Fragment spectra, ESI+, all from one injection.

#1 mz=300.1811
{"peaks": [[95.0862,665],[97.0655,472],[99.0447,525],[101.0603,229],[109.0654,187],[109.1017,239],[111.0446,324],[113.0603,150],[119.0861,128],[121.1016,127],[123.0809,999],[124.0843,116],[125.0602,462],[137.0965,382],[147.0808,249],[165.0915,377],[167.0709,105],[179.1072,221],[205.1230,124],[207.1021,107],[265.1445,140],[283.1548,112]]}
Ion formula C15H26NO5+; adduct and structure open. RT 813 s.
Fragment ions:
- 283.1548: C15H23O5+ (loss of NH3)
- 265.1445: C15H21O4+ (loss of H2O + NH3)
- 207.1021: C12H15O3+ (loss of C3H11NO2)
- 205.1230: C13H17O2+ (loss of C2H9NO3)
- 179.1072: C11H15O2+ (loss of C4H11NO3)
- 167.0709: C9H11O3+ (loss of C6H15NO2)
- 165.0915: C10H13O2+ (loss of C5H13NO3)
- 147.0808: C10H11O+ (loss of C5H15NO4)
- 137.0965: C9H13O+ (loss of C6H13NO4)
- 125.0602: C7H9O2+ (loss of C8H17NO3)
- 121.1016: C9H13+ (loss of C6H13NO5)
- 119.0861: C9H11+ (loss of C6H15NO5)
- 113.0603: C6H9O2+ (loss of C9H17NO3)
- 111.0446: C6H7O2+ (loss of C9H19NO3)
- 109.1017: C8H13+ (loss of C7H13NO5)
- 109.0654: C7H9O+ (loss of C8H17NO4)
- 101.0603: C5H9O2+ (loss of C10H17NO3)
- 99.0447: C5H7O2+
- 97.0655: C6H9O+
- 95.0862: C7H11+

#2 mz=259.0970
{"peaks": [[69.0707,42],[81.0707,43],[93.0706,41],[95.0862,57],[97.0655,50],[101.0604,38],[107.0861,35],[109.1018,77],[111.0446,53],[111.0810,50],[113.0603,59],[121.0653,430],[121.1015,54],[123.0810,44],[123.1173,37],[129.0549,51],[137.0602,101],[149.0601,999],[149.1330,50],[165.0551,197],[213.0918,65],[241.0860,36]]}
Ion formula C15H15O4+; adduct and structure open. RT 817 s.
Fragment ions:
- 213.0918: C14H13O2+ (loss of CH2O2)
- 165.0551: C9H9O3+ (loss of C6H6O)
- 149.0601: C9H9O2+ (loss of C6H6O2)
- 137.0602: C8H9O2+ (loss of C7H6O2)
- 129.0549: C6H9O3+ (loss of C9H6O)
- 121.0653: C8H9O+ (loss of C7H6O3)
- 113.0603: C6H9O2+ (loss of C9H6O2)
- 111.0810: C7H11O+ (loss of C8H4O3)
- 111.0446: C6H7O2+ (loss of C9H8O2)
- 97.0655: C6H9O+ (loss of C9H6O3)
- 95.0862: C7H11+ (loss of C8H4O4)
- 93.0706: C7H9+ (loss of C8H6O4)
- 81.0707: C6H9+ (loss of C9H6O4)
- 69.0707: C5H9+ (loss of C10H6O4)

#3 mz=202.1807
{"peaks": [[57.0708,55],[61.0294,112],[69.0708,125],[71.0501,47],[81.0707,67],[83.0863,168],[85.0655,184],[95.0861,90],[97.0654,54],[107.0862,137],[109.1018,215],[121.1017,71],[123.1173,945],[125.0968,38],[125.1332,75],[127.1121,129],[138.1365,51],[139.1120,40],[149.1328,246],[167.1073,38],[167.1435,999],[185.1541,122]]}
Level 3: related to the [M+NH4]+ ion of gamma-Decalactone, CCCCCCC1CCC(=O)O1, with +CH2 (+14.0157 Da). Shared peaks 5, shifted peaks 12. That gives C11H20O2 ([M+NH4]+). The formula is firmer than the structure. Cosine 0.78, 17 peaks. RT 819 s.
Fragment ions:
- 185.1541: C11H21O2+ (loss of NH3)
- 167.1435: C11H19O+ (loss of H2O + NH3)
- 149.1328: C11H17+ (loss of 2 H2O + NH3)
- 139.1120: C9H15O+ (loss of C2H9NO)
- 127.1121: C8H15O+ (loss of C3H9NO)
- 125.1332: C9H17+ (loss of C2H7NO2)
- 125.0968: C8H13O+ (loss of C3H11NO)
- 123.1173: C9H15+ (loss of C2H9NO2)
- 121.1017: C9H13+ (loss of C2H11NO2)
- 109.1018: C8H13+ (loss of C3H11NO2)
- 107.0862: C8H11+ (loss of C3H13NO2)
- 97.0654: C6H9O+ (loss of C5H15NO)
- 95.0861: C7H11+ (loss of C4H13NO2)
- 85.0655: C5H9O+ (loss of C6H15NO)
- 83.0863: C6H11+ (loss of C5H13NO2)
- 81.0707: C6H9+ (loss of C5H15NO2)
- 71.0501: C4H7O+ (loss of C7H17NO)
- 69.0708: C5H9+ (loss of C6H15NO2)
- 61.0294: C2H5O2+ (loss of C9H19N)

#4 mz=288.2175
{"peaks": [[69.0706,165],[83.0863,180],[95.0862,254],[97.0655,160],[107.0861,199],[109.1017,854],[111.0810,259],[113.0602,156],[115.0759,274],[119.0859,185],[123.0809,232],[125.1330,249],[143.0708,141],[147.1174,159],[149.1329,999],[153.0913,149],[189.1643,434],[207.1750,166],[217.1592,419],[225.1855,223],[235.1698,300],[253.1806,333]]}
Ion C15H30NO4+, likely [M+NH4]+ of C15H26O4; structure open. RT 820 s.
Fragment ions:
- 253.1806: C15H25O3+ (loss of H2O + NH3)
- 235.1698: C15H23O2+ (loss of 2 H2O + NH3)
- 225.1855: C14H25O2+ (loss of CH5NO2)
- 217.1592: C15H21O+ (loss of H9NO3)
- 207.1750: C14H23O+ (loss of CH7NO3)
- 189.1643: C14H21+ (loss of CH9NO4)
- 153.0913: C9H13O2+ (loss of C6H17NO2)
- 149.1329: C11H17+ (loss of C4H13NO4)
- 147.1174: C11H15+ (loss of C4H15NO4)
- 143.0708: C7H11O3+ (loss of C8H19NO)
- 125.1330: C9H17+ (loss of C6H13NO4)
- 119.0859: C9H11+ (loss of C6H19NO4)
- 115.0759: C6H11O2+ (loss of C9H19NO2)
- 113.0602: C6H9O2+ (loss of C9H21NO2)
- 111.0810: C7H11O+ (loss of C8H19NO3)
- 109.1017: C8H13+ (loss of C7H17NO4)
- 107.0861: C8H11+ (loss of C7H19NO4)
- 97.0655: C6H9O+ (loss of C9H21NO3)
- 95.0862: C7H11+ (loss of C8H19NO4)
- 83.0863: C6H11+
- 69.0706: C5H9+

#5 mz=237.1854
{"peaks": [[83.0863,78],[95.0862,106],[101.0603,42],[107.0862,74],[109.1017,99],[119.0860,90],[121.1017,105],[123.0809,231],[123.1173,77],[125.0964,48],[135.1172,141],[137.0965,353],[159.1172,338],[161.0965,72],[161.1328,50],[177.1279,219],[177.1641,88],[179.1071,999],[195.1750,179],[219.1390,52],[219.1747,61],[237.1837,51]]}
Ion formula C15H25O2+; adduct and structure open. RT 820 s.
Fragment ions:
- 237.1837: precursor
- 219.1747: C15H23O+ (loss of H2O)
- 195.1750: C13H23O+ (loss of C2H2O)
- 179.1071: C11H15O2+ (loss of C4H10)
- 177.1641: C13H21+ (loss of C2H4O2)
- 177.1279: C12H17O+ (loss of C3H8O)
- 161.1328: C12H17+ (loss of C3H8O2)
- 159.1172: C12H15+ (loss of C3H10O2)
- 137.0965: C9H13O+ (loss of C6H12O)
- 135.1172: C10H15+ (loss of C5H10O2)
- 125.0964: C8H13O+ (loss of C7H12O)
- 123.1173: C9H15+ (loss of C6H10O2)
- 121.1017: C9H13+ (loss of C6H12O2)
- 119.0860: C9H11+ (loss of C6H14O2)
- 109.1017: C8H13+ (loss of C7H12O2)
- 107.0862: C8H11+ (loss of C7H14O2)
- 101.0603: C5H9O2+ (loss of C10H16)
- 95.0862: C7H11+ (loss of C8H14O2)
- 83.0863: C6H11+ (loss of C9H14O2)

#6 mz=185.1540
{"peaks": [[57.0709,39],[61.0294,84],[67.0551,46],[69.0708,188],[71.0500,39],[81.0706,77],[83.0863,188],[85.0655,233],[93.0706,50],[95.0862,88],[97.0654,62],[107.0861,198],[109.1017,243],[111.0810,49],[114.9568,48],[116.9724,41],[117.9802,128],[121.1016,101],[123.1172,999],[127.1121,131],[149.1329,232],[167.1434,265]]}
Ion C11H21O2+, likely [M+H]+ of C11H20O2; structure open. RT 823 s.
Fragment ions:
- 167.1434: C11H19O+ (loss of H2O)
- 149.1329: C11H17+ (loss of 2 H2O)
- 127.1121: C8H15O+ (loss of C3H6O)
- 123.1172: C9H15+ (loss of C2H6O2)
- 121.1016: C9H13+ (loss of C2H8O2)
- 111.0810: C7H11O+ (loss of C4H10O)
- 109.1017: C8H13+ (loss of C3H8O2)
- 107.0861: C8H11+ (loss of C3H10O2)
- 97.0654: C6H9O+ (loss of C5H12O)
- 95.0862: C7H11+ (loss of C4H10O2)
- 93.0706: C7H9+ (loss of C4H12O2)
- 85.0655: C5H9O+ (loss of C6H12O)
- 83.0863: C6H11+ (loss of C5H10O2)
- 81.0706: C6H9+ (loss of C5H12O2)
- 69.0708: C5H9+ (loss of C6H12O2)
- 67.0551: C5H7+ (loss of C6H14O2)
- 61.0294: C2H5O2+ (loss of C9H16)

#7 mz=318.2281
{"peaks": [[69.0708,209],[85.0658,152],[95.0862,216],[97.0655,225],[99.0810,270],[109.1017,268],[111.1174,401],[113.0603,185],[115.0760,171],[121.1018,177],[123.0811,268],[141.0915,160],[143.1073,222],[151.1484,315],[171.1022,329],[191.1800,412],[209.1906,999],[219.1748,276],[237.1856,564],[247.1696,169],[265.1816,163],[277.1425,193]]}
Ion C16H32NO5+, likely [M+NH4]+ of C16H28O5; structure open. RT 828 s.
Fragment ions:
- 265.1816: C16H25O3+ (loss of 2 H2O + NH3)
- 247.1696: C16H23O2+ (loss of H9NO3)
- 237.1856: C15H25O2+ (loss of CH7NO3)
- 219.1748: C15H23O+ (loss of CH9NO4)
- 209.1906: C14H25O+ (loss of C2H7NO4)
- 191.1800: C14H23+ (loss of C2H9NO5)
- 171.1022: C9H15O3+ (loss of C7H17NO2)
- 151.1484: C11H19+ (loss of C5H13NO5)
- 143.1073: C8H15O2+ (loss of C8H17NO3)
- 141.0915: C8H13O2+ (loss of C8H19NO3)
- 121.1018: C9H13+ (loss of C7H19NO5)
- 115.0760: C6H11O2+
- 113.0603: C6H9O2+
- 111.1174: C8H15+
- 109.1017: C8H13+
- 99.0810: C6H11O+
- 97.0655: C6H9O+
- 95.0862: C7H11+
- 85.0658: C5H9O+
- 69.0708: C5H9+

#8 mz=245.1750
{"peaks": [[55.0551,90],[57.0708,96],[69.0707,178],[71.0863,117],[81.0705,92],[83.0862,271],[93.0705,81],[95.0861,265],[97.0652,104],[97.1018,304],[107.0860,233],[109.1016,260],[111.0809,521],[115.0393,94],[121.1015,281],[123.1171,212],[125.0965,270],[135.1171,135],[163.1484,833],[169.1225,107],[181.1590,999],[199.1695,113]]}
Formula C13H24O4, ion [M+H]+. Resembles Brassylic acid (O=C(O)CCCCCCCCCCCC(=O)O) but not peak for peak; possibly an isomer. Shorthand FA 13:1;O2. Chain isomers are possible. RT 829 s.
Fragment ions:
- 199.1695: C12H23O2+ (loss of CH2O2)
- 181.1590: C12H21O+ (loss of CH2O2 + H2O)
- 163.1484: C12H19+ (loss of CH6O4)
- 135.1171: C10H15+ (loss of C3H10O4)
- 125.0965: C8H13O+ (loss of C5H12O3)
- 123.1171: C9H15+ (loss of C4H10O4)
- 121.1015: C9H13+ (loss of C4H12O4)
- 111.0809: C7H11O+ (loss of C6H14O3)
- 109.1016: C8H13+ (loss of C5H12O4)
- 107.0860: C8H11+ (loss of C5H14O4)
- 97.1018: C7H13+ (loss of C6H12O4)
- 97.0652: C6H9O+ (loss of C7H16O3)
- 95.0861: C7H11+ (loss of C6H14O4)
- 93.0705: C7H9+ (loss of C6H16O4)
- 83.0862: C6H11+ (loss of C7H14O4)
- 81.0705: C6H9+ (loss of C7H16O4)
- 71.0863: C5H11+ (loss of C8H14O4)
- 69.0707: C5H9+ (loss of C8H16O4)
- 57.0708: C4H9+ (loss of C9H16O4)
- 55.0551: C4H7+ (loss of C9H18O4)

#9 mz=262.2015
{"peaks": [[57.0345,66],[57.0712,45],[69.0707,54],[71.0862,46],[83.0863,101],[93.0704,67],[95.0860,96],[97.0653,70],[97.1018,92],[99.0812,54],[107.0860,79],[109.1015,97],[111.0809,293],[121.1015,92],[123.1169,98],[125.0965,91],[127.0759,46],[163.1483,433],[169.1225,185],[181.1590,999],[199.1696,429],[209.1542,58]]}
Ion C13H28NO4+, likely [M+NH4]+ of C13H24O4; structure open. RT 830 s.
Fragment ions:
- 209.1542: C13H21O2+ (loss of 2 H2O + NH3)
- 199.1696: C12H23O2+ (loss of CH5NO2)
- 181.1590: C12H21O+ (loss of CH7NO3)
- 169.1225: C10H17O2+ (loss of C3H11NO2)
- 163.1483: C12H19+ (loss of CH9NO4)
- 127.0759: C7H11O2+ (loss of C6H17NO2)
- 125.0965: C8H13O+ (loss of C5H15NO3)
- 123.1169: C9H15+ (loss of C4H13NO4)
- 121.1015: C9H13+ (loss of C4H15NO4)
- 111.0809: C7H11O+ (loss of C6H17NO3)
- 109.1015: C8H13+ (loss of C5H15NO4)
- 107.0860: C8H11+ (loss of C5H17NO4)
- 99.0812: C6H11O+ (loss of C7H17NO3)
- 97.1018: C7H13+ (loss of C6H15NO4)
- 97.0653: C6H9O+ (loss of C7H19NO3)
- 95.0860: C7H11+ (loss of C6H17NO4)
- 93.0704: C7H9+ (loss of C6H19NO4)
- 83.0863: C6H11+ (loss of C7H17NO4)
- 71.0862: C5H11+ (loss of C8H17NO4)
- 69.0707: C5H9+ (loss of C8H19NO4)
- 57.0712: C4H9+
- 57.0345: C3H5O+

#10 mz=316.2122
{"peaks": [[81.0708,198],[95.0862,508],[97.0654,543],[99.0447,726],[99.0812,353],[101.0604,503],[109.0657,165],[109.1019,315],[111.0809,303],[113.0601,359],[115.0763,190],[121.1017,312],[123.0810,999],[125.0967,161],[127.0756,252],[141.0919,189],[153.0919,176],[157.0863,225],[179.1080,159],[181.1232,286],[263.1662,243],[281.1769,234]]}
Ion C16H30NO5+, likely [M+NH4]+ of C16H26O5; structure open. RT 830 s.
Fragment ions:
- 281.1769: C16H25O4+ (loss of H2O + NH3)
- 263.1662: C16H23O3+ (loss of 2 H2O + NH3)
- 181.1232: C11H17O2+ (loss of C5H13NO3)
- 157.0863: C8H13O3+ (loss of C8H17NO2)
- 153.0919: C9H13O2+ (loss of C7H17NO3)
- 141.0919: C8H13O2+ (loss of C8H17NO3)
- 127.0756: C7H11O2+ (loss of C9H19NO3)
- 125.0967: C8H13O+ (loss of C8H17NO4)
- 121.1017: C9H13+ (loss of C7H17NO5)
- 115.0763: C6H11O2+
- 113.0601: C6H9O2+
- 111.0809: C7H11O+
- 109.1019: C8H13+
- 109.0657: C7H9O+
- 101.0604: C5H9O2+
- 99.0812: C6H11O+
- 99.0447: C5H7O2+
- 97.0654: C6H9O+
- 95.0862: C7H11+
- 81.0708: C6H9+

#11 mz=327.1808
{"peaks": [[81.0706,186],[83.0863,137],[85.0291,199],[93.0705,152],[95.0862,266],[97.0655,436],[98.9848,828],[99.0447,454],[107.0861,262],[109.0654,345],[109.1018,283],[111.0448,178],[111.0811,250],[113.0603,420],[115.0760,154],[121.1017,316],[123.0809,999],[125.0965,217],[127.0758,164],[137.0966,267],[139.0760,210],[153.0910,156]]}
Ion formula C17H27O6+; adduct and structure open. This ion alone may not settle the call. RT 831 s.
Fragment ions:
- 153.0910: C9H13O2+ (loss of C8H14O4)
- 139.0760: C8H11O2+ (loss of C9H16O4)
- 137.0966: C9H13O+ (loss of C8H14O5)
- 127.0758: C7H11O2+
- 125.0965: C8H13O+
- 121.1017: C9H13+
- 115.0760: C6H11O2+
- 113.0603: C6H9O2+
- 111.0811: C7H11O+
- 111.0448: C6H7O2+
- 109.1018: C8H13+
- 109.0654: C7H9O+
- 107.0861: C8H11+
- 99.0447: C5H7O2+
- 97.0655: C6H9O+
- 95.0862: C7H11+
- 93.0705: C7H9+
- 85.0291: C4H5O2+
- 83.0863: C6H11+
- 81.0706: C6H9+

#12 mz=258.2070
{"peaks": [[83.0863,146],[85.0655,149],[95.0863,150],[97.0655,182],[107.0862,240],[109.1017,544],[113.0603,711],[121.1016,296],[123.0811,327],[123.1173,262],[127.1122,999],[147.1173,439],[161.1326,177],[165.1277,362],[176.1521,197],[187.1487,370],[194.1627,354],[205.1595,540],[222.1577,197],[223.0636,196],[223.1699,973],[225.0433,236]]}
Ion C14H28NO3+, likely [M+NH4]+ of C14H24O3; structure open. RT 833 s.
Fragment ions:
- 223.1699: C14H23O2+ (loss of H2O + NH3)
- 205.1595: C14H21O+ (loss of 2 H2O + NH3)
- 187.1487: C14H19+ (loss of H9NO3)
- 165.1277: C11H17O+ (loss of C3H11NO2)
- 161.1326: C12H17+ (loss of C2H11NO3)
- 147.1173: C11H15+ (loss of C3H13NO3)
- 127.1122: C8H15O+ (loss of C6H13NO2)
- 123.1173: C9H15+ (loss of C5H13NO3)
- 121.1016: C9H13+ (loss of C5H15NO3)
- 113.0603: C6H9O2+ (loss of C8H19NO)
- 109.1017: C8H13+ (loss of C6H15NO3)
- 107.0862: C8H11+ (loss of C6H17NO3)
- 97.0655: C6H9O+ (loss of C8H19NO2)
- 95.0863: C7H11+ (loss of C7H17NO3)
- 85.0655: C5H9O+ (loss of C9H19NO2)
- 83.0863: C6H11+ (loss of C8H17NO3)

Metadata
Source given for the study: C57BL/6
Mass spectrometer: Q-Exactive
Study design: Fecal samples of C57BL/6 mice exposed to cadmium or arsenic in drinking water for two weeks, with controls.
This injection: method: nanoLC Q-Exactive positive DDA
Data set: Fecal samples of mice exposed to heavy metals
